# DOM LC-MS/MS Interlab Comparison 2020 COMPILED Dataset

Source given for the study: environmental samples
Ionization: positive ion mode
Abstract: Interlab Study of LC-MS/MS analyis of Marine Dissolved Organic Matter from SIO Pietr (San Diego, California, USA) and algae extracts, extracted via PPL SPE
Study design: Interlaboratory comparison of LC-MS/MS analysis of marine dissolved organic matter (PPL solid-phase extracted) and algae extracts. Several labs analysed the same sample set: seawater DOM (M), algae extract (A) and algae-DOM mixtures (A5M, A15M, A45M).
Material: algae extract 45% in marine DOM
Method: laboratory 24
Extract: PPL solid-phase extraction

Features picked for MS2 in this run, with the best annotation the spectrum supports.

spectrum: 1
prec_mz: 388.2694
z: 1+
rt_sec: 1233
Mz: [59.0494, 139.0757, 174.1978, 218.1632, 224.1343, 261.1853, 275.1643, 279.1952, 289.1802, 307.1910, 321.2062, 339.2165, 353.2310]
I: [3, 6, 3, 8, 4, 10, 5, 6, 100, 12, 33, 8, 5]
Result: Ion C20H38NO6+, likely [M+NH4]+ of C20H34O6; structure open.
Fragment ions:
- 339.2165 C19H31O5+ (CH7NO lost)
- 321.2062 C19H29O4+ (CH9NO2 lost)
- 307.1910 C18H27O4+ (C2H11NO2 lost)
- 289.1802 C18H25O3+ (C2H13NO3 lost)
- 279.1952 C17H27O3+ (C3H11NO3 lost)
- 275.1643 C17H23O3+ (C3H15NO3 lost)
- 261.1853 C17H25O2+ (C3H13NO4 lost)
- 139.0757 C8H11O2+

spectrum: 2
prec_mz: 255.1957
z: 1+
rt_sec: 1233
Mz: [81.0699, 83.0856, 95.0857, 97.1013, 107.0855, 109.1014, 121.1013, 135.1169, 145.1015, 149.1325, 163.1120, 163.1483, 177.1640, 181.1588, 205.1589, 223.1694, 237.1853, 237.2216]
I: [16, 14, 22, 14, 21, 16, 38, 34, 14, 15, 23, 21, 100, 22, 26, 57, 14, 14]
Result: Composition C15H27O3+; not identified further.
Fragment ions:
- 237.1853 C15H25O2+ (H2O lost)
- 223.1694 C14H23O2+ (CH4O lost)
- 205.1589 C14H21O+ (CH6O2 lost)
- 181.1588 C12H21O+ (C3H6O2 lost)
- 177.1640 C13H21+ (C2H6O3 lost)
- 163.1483 C12H19+ (C3H8O3 lost)
- 149.1325 C11H17+ (C4H10O3 lost)
- 135.1169 C10H15+ (C5H12O3 lost)
- 121.1013 C9H13+ (C6H14O3 lost)
- 109.1014 C8H13+ (C7H14O3 lost)
- 107.0855 C8H11+ (C7H16O3 lost)
- 97.1013 C7H13+ (C8H14O3 lost)
- 95.0857 C7H11+ (C8H16O3 lost)
- 83.0856 C6H11+ (C9H16O3 lost)
- 81.0699 C6H9+ (C9H18O3 lost)

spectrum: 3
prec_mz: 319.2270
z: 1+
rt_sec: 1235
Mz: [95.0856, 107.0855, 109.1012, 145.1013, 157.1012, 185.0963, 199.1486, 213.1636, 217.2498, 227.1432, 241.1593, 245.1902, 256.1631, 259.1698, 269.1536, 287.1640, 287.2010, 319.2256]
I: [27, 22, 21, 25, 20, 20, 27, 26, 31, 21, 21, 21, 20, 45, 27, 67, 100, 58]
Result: Composition C20H31O3+; not identified further.
Fragment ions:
- 319.2256 precursor
- 287.2010 C19H27O2+ (CH4O lost)
- 259.1698 C17H23O2+ (C3H8O lost)
- 245.1902 C17H25O+ (C3H6O2 lost)
- 241.1593 C17H21O+ (C3H10O2 lost)
- 213.1636 C16H21+ (C4H10O3 lost)
- 199.1486 C15H19+ (C5H12O3 lost)
- 157.1012 C12H13+ (C8H18O3 lost)
- 145.1013 C11H13+ (C9H18O3 lost)
- 109.1012 C8H13+
- 107.0855 C8H11+
- 95.0856 C7H11+

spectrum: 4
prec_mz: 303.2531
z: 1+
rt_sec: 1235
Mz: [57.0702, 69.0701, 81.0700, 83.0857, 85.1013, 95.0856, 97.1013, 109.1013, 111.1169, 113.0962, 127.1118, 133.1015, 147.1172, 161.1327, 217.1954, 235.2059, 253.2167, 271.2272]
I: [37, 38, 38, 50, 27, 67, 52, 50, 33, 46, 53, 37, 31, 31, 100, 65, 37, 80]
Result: Ion C17H35O4+, likely [M+H]+ of C17H34O4; structure open. Likely class: Fatty Acyls.
Fragment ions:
- 271.2272 C16H31O3+ (CH4O lost)
- 253.2167 C16H29O2+ (CH6O2 lost)
- 235.2059 C16H27O+ (CH8O3 lost)
- 217.1954 C16H25+ (CH10O4 lost)
- 161.1327 C12H17+ (C5H18O4 lost)
- 147.1172 C11H15+ (C6H20O4 lost)
- 133.1015 C10H13+ (C7H22O4 lost)
- 127.1118 C8H15O+ (C9H20O3 lost)
- 113.0962 C7H13O+ (C10H22O3 lost)
- 111.1169 C8H15+ (C9H20O4 lost)
- 109.1013 C8H13+ (C9H22O4 lost)
- 97.1013 C7H13+
- 95.0856 C7H11+
- 85.1013 C6H13+
- 83.0857 C6H11+
- 81.0700 C6H9+
- 69.0701 C5H9+
- 57.0702 C4H9+
Candidates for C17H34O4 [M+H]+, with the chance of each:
- methyl 10,16-dihydroxyhexadecanoate, COC(=O)CCCCCCCCC(O)CCCCCCO: 0.28
- methyl 9,16-dihydroxyhexadecanoate, COC(=O)CCCCCCCC(O)CCCCCCCO: 0.14
- methyl 7,16-dihydroxyhexadecanoate, COC(=O)CCCCCC(O)CCCCCCCCCO: 0.04
- methyl 8,16-dihydroxyhexadecanoate, COC(=O)CCCCCCC(O)CCCCCCCCO: 0.03
- other: 0.51

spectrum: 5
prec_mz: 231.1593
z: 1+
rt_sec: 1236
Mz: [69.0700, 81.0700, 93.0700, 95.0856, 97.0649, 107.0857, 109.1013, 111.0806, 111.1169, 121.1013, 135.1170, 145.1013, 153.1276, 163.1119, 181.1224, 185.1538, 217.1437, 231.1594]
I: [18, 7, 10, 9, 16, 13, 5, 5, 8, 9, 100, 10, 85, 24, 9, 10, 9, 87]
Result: Composition C12H23O4+; not identified further.
Fragment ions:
- 231.1594 precursor
- 217.1437 C11H21O4+ (CH2 lost)
- 185.1538 C11H21O2+ (CH2O2 lost)
- 181.1224 C11H17O2+ (CH6O2 lost)
- 163.1119 C11H15O+ (CH8O3 lost)
- 153.1276 C10H17O+ (C2H6O3 lost)
- 145.1013 C11H13+ (CH10O4 lost)
- 135.1170 C10H15+ (C2H8O4 lost)
- 121.1013 C9H13+ (C3H10O4 lost)
- 111.1169 C8H15+ (C4H8O4 lost)
- 111.0806 C7H11O+ (C5H12O3 lost)
- 109.1013 C8H13+ (C4H10O4 lost)
- 107.0857 C8H11+ (C4H12O4 lost)
- 97.0649 C6H9O+ (C6H14O3 lost)
- 95.0856 C7H11+ (C5H12O4 lost)
- 93.0700 C7H9+ (C5H14O4 lost)
- 81.0700 C6H9+ (C6H14O4 lost)
- 69.0700 C5H9+ (C7H14O4 lost)

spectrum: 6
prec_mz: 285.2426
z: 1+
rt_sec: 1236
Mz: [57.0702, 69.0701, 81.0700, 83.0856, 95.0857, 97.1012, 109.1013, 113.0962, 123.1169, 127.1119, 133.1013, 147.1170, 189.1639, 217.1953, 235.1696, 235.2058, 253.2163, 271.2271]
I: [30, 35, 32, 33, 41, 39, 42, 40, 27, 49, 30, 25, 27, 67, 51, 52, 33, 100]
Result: Composition C17H33O3+; not identified further.
Fragment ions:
- 271.2271 C16H31O3+ (CH2 lost)
- 253.2163 C16H29O2+ (CH4O lost)
- 235.2058 C16H27O+ (CH6O2 lost)
- 217.1953 C16H25+ (CH8O3 lost)
- 189.1639 C14H21+ (C3H12O3 lost)
- 147.1170 C11H15+ (C6H18O3 lost)
- 133.1013 C10H13+ (C7H20O3 lost)
- 127.1119 C8H15O+ (C9H18O2 lost)
- 123.1169 C9H15+ (C8H18O3 lost)
- 113.0962 C7H13O+ (C10H20O2 lost)
- 109.1013 C8H13+ (C9H20O3 lost)
- 97.1012 C7H13+ (C10H20O3 lost)
- 95.0857 C7H11+ (C10H22O3 lost)
- 83.0856 C6H11+
- 81.0700 C6H9+
- 69.0701 C5H9+
- 57.0702 C4H9+

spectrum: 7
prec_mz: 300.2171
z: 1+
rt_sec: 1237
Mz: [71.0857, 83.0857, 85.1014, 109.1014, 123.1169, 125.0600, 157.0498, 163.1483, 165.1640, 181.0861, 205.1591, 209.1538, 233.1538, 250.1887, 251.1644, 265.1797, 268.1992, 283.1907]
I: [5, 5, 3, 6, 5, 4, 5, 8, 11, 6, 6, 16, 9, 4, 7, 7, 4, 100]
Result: Composition C16H30NO4+; not identified further.
Fragment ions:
- 283.1907 C16H27O4+ (NH3 lost)
- 265.1797 C16H25O3+ (H2O + NH3 lost)
- 251.1644 C15H23O3+ (CH7NO lost)
- 233.1538 C15H21O2+ (CH9NO2 lost)
- 209.1538 C13H21O2+ (C3H9NO2 lost)
- 205.1591 C14H21O+ (C2H9NO3 lost)
- 165.1640 C12H21+ (C4H9NO4 lost)
- 163.1483 C12H19+ (C4H11NO4 lost)
- 157.0498 C7H9O4+ (C9H21N lost)
- 125.0600 C7H9O2+ (C9H21NO2 lost)
- 123.1169 C9H15+ (C7H15NO4 lost)
- 109.1014 C8H13+ (C8H17NO4 lost)
- 83.0857 C6H11+
- 71.0857 C5H11+

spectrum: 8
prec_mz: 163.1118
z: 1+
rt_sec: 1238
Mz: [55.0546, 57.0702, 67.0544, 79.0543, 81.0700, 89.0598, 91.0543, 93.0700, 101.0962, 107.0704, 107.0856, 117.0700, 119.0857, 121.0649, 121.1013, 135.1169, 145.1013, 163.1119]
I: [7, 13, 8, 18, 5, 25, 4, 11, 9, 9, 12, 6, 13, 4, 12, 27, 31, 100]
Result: Composition C11H15O+; not identified further. May be an in-source fragment. May be an in-source fragment of 5.
Fragment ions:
- 163.1119 precursor
- 145.1013 C11H13+ (H2O lost)
- 135.1169 C10H15+ (CO lost)
- 121.1013 C9H13+ (C2H2O lost)
- 121.0649 C8H9O+ (C3H6 lost)
- 119.0857 C9H11+ (C2H4O lost)
- 117.0700 C9H9+ (C2H6O lost)
- 107.0856 C8H11+ (C3H4O lost)
- 93.0700 C7H9+ (C4H6O lost)
- 91.0543 C7H7+ (C4H8O lost)
- 81.0700 C6H9+ (C5H6O lost)
- 79.0543 C6H7+ (C5H8O lost)
- 67.0544 C5H7+ (C6H8O lost)
- 57.0702 C4H9+ (C7H6O lost)
- 55.0546 C4H7+ (C7H8O lost)
